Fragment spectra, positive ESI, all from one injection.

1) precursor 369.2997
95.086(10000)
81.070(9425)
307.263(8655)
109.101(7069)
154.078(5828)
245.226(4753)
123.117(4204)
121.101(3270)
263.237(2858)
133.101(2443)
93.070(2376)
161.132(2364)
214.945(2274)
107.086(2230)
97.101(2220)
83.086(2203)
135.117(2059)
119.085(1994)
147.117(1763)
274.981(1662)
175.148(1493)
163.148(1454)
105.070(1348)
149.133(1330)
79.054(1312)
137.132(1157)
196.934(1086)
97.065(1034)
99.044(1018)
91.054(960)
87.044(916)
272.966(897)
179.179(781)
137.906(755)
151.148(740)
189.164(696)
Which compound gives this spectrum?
Ion C22H41O4+, likely [M+H]+ of C22H40O4; structure open. Class: Fatty Acyls. Retention time: 5.4 min.
Candidates, with the chance of each: 2-(2-hydroxyethoxy)ethyl (9Z,12Z)-octadeca-9,12-dienoate, CCCCCC=CCC=CCCCCCCCC(=O)OCCOCCO as [M+H]+, p=0.44 | 2-(2-hydroxyethoxy)ethyl (Z,12R)-12-hydroxyoctadec-9-enoate, CCCCCCC(O)CC=CCCCCCCCC(=O)OCCOCCO as [M+H-H2O]+, p=0.03 | something else, p=0.53
Annotated peaks: 79.054 = C6H7+ | 81.070 = C6H9+ | 83.086 = C6H11+ | 87.044 = C4H7O2+ | 91.054 = C7H7+ | 93.070 = C7H9+ | 95.086 = C7H11+ | 97.065 = C6H9O+ | 97.101 = C7H13+ | 99.044 = C5H7O2+ | 105.070 = C8H9+ | 107.086 = C8H11+ | 109.101 = C8H13+ | 119.085 = C9H11+ | 121.101 = C9H13+ | 123.117 = C9H15+ | 133.101 = C10H13+ | 135.117 = C10H15+ | 137.132 = C10H17+ | 147.117 = C11H15+ | 149.133 = C11H17+ | 151.148 = C11H19+ | 161.132 = C12H17+ | 163.148 = C12H19+ | 175.148 = C13H19+ | 179.179 = C13H23+ | 189.164 = C14H21+ | 263.237 = C18H31O+ | 307.263 = C20H35O2+ (loss of C2H6O2)

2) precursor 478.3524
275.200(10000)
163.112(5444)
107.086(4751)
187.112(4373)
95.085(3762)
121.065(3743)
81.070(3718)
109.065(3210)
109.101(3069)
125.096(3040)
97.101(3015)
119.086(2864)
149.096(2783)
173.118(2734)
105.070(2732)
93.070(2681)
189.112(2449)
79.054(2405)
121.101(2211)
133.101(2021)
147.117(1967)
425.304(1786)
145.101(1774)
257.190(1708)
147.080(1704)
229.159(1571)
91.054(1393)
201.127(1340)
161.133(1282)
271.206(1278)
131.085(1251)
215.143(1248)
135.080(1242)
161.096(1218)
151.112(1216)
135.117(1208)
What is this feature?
Best ion formula, uncertain: C28H48NO5+. Retention time: 5.4 min.
Annotated peaks: 79.054 = C6H7+ | 81.070 = C6H9+ | 91.054 = C7H7+ | 93.070 = C7H9+ | 95.085 = C7H11+ | 97.101 = C7H13+ | 105.070 = C8H9+ | 107.086 = C8H11+ | 109.065 = C7H9O+ | 109.101 = C8H13+ | 119.086 = C9H11+ | 121.065 = C8H9O+ | 121.101 = C9H13+ | 125.096 = C8H13O+ | 131.085 = C10H11+ | 133.101 = C10H13+ | 135.080 = C9H11O+ | 135.117 = C10H15+ | 145.101 = C11H13+ | 147.080 = C10H11O+ | 147.117 = C11H15+ | 149.096 = C10H13O+ | 151.112 = C10H15O+ | 161.096 = C11H13O+ | 161.133 = C12H17+ | 163.112 = C11H15O+ | 173.118 = C9H17O3+ | 187.112 = C13H15O+ | 189.112 = C9H17O4+ | 201.127 = C14H17O+ | 215.143 = C15H19O+ | 229.159 = C16H21O+ | 257.190 = C18H25O+ | 271.206 = C19H27O+ | 275.200 = C18H27O2+ | 425.304 = C28H41O3+ (loss of 2 H2O + NH3)

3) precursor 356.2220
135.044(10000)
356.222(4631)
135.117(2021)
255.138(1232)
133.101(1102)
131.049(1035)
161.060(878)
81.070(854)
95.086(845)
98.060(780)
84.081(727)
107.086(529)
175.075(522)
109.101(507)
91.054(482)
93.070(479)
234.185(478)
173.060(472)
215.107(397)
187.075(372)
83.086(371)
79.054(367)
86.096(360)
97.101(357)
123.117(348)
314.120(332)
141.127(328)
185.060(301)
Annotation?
The ion is C22H30NO3+. Class: Benzodioxoles. Retention time: 5.4 min.
Annotated peaks: 81.070 = C6H9+ | 84.081 = C5H10N+ | 91.054 = C7H7+ | 93.070 = C7H9+ | 95.086 = C7H11+ | 98.060 = C5H8NO+ | 107.086 = C8H11+ | 109.101 = C8H13+ | 131.049 = C9H7O+ | 133.101 = C10H13+ | 135.044 = C8H7O2+ | 135.117 = C10H15+ | 161.060 = C10H9O2+ | 173.060 = C11H9O2+ | 175.075 = C11H11O2+ | 234.185 = C15H24NO+ | 255.138 = C17H19O2+ | 356.222 = C22H30NO3+ precursor

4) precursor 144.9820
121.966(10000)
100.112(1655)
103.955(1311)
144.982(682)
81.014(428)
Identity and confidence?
Not annotated. Retention time: 5.4 min.

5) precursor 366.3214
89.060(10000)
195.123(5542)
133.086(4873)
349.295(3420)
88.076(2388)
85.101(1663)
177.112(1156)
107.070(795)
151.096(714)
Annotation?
The ion is C19H44NO5+. Class: Organooxygen compounds. Retention time: 5.5 min.
Annotated peaks: 85.101 = C6H13+ | 107.070 = C4H11O3+ | 151.096 = C6H15O4+ | 195.123 = C8H19O5+ | 349.295 = C19H41O5+ (loss of NH3)

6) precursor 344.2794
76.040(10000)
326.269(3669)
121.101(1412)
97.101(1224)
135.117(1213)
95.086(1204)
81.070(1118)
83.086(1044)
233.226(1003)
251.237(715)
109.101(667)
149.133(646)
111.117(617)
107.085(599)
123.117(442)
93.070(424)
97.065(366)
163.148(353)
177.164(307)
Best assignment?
The ion is C19H38NO4+. Class: Carboxylic acids and derivatives. Retention time: 5.5 min.
Annotated peaks: 76.040 = C2H6NO2+ | 81.070 = C6H9+ | 83.086 = C6H11+ | 93.070 = C7H9+ | 95.086 = C7H11+ | 97.101 = C7H13+ | 107.085 = C8H11+ | 109.101 = C8H13+ | 111.117 = C8H15+ | 121.101 = C9H13+ | 123.117 = C9H15+ | 135.117 = C10H15+ | 149.133 = C11H17+ | 233.226 = C17H29+ | 251.237 = C17H31O+ (loss of C2H7NO3) | 326.269 = C19H36NO3+ (loss of H2O)

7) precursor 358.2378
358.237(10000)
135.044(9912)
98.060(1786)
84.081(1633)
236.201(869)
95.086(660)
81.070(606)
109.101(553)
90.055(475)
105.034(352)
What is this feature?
Ion C22H32NO3+, likely [M+H]+ of C22H31NO3; structure open. Class: Benzodioxoles. Retention time: 5.6 min.
Candidates for C22H31NO3 [M+H]+, with the chance of each: O=C(CCCCCCCCC=Cc1ccc2c(c1)OCO2)N1CCCC1 (in silico), p=0.19 | something else, p=0.81
Annotated peaks: 81.070 = C6H9+ | 84.081 = C5H10N+ | 90.055 = C3H8NO2+ | 95.086 = C7H11+ | 98.060 = C5H8NO+ | 109.101 = C8H13+ | 135.044 = C8H7O2+ | 236.201 = C15H26NO+ | 358.237 = C22H32NO3+ precursor

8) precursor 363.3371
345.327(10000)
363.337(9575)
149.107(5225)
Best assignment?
Ion C23H43N2O+, likely [M+H]+ of C23H42N2O; structure open. Retention time: 5.6 min.
Annotated peaks: 149.107 = C9H13N2+ | 345.327 = C23H41N2+ (loss of H2O) | 363.337 = C23H43N2O+ precursor

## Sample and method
Source: Homo sapiens
Mass spectrometer: Q Exactive
Extract: methanol-water (1:1)
Material: tooth powder
Clinical group: no disease reported
Method: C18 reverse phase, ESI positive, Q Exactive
Study: phase2 1000 teeth
Tags: Teeth, Stains
Repository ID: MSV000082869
